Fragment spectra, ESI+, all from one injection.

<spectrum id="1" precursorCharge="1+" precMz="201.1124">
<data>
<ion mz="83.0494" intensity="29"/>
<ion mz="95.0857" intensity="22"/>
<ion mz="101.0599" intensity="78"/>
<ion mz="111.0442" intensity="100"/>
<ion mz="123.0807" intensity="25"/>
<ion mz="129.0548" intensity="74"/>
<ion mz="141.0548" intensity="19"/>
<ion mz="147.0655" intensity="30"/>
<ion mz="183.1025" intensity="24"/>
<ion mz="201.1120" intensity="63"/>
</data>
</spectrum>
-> The ion is C10H17O4+. May be an in-source fragment. RT 4.5 min.
Annotated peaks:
- 201.1120: C10H17O4+ precursor
- 183.1025: C10H15O3+ (loss of H2O)
- 147.0655: C6H11O4+ (loss of C4H6)
- 141.0548: C7H9O3+ (loss of C3H8O)
- 129.0548: C6H9O3+ (loss of C4H8O)
- 123.0807: C8H11O+ (loss of C2H6O3)
- 111.0442: C6H7O2+ (loss of C4H10O2)
- 101.0599: C5H9O2+
- 95.0857: C7H11+
- 83.0494: C5H7O+

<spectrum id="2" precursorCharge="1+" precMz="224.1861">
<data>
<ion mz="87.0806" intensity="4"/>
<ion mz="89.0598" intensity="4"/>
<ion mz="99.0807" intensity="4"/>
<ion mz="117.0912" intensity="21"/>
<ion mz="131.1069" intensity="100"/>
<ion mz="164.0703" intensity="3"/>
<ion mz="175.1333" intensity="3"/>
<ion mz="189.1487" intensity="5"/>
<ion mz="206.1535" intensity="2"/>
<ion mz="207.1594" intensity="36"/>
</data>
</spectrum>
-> Ion C10H26NO4+, likely [M+NH4]+ of C10H22O4; structure open. Class: Organooxygen compounds. RT 4.5 min.
Annotated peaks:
- 207.1594: C10H23O4+ (loss of NH3)
- 189.1487: C10H21O3+ (loss of H2O + NH3)
- 131.1069: C7H15O2+ (loss of C3H11NO2)
- 117.0912: C6H13O2+
Structure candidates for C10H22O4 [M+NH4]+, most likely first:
- COCC(C)OCC(C)OCC(C)O, p=8%
- 3-[3-(3-methoxypropoxy)propoxy]propan-1-ol, COCCCOCCCOCCCO, p=7%
- 1-[1-(2-methoxypropoxy)propan-2-yloxy]propan-2-ol, COC(C)COCC(C)OCC(C)O, p=7%
- 1-[2-(2-methoxypropoxy)propoxy]propan-2-ol, COC(C)COC(C)COCC(C)O, p=3%
- not listed, p=75%

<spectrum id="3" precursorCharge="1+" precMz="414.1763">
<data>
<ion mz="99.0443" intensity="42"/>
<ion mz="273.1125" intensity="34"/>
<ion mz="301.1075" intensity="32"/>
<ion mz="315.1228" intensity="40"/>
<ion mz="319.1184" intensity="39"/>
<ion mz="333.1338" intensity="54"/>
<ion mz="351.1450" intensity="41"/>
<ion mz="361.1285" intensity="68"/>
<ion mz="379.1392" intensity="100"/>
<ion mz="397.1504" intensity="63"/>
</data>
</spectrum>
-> Ion C19H28NO9+, likely [M+NH4]+ of C19H24O9; structure open. RT 4.5 min.
Annotated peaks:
- 397.1504: C19H25O9+ (loss of NH3)
- 379.1392: C19H23O8+ (loss of H2O + NH3)
- 361.1285: C19H21O7+ (loss of 2 H2O + NH3)
- 351.1450: C18H23O7+ (loss of CH5NO2)
- 333.1338: C18H21O6+ (loss of CH7NO3)
- 319.1184: C17H19O6+ (loss of C2H9NO3)
- 315.1228: C18H19O5+ (loss of CH9NO4)
- 301.1075: C17H17O5+
- 273.1125: C16H17O4+
- 99.0443: C5H7O2+

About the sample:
Source given for the study: environmental samples
Mass spectrometer: Q Exactive
Preparation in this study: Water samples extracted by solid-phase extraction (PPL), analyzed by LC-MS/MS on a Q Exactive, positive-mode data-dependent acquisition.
Extract: solid-phase extraction (PPL)
Setting: coral reef, Moorea
Material: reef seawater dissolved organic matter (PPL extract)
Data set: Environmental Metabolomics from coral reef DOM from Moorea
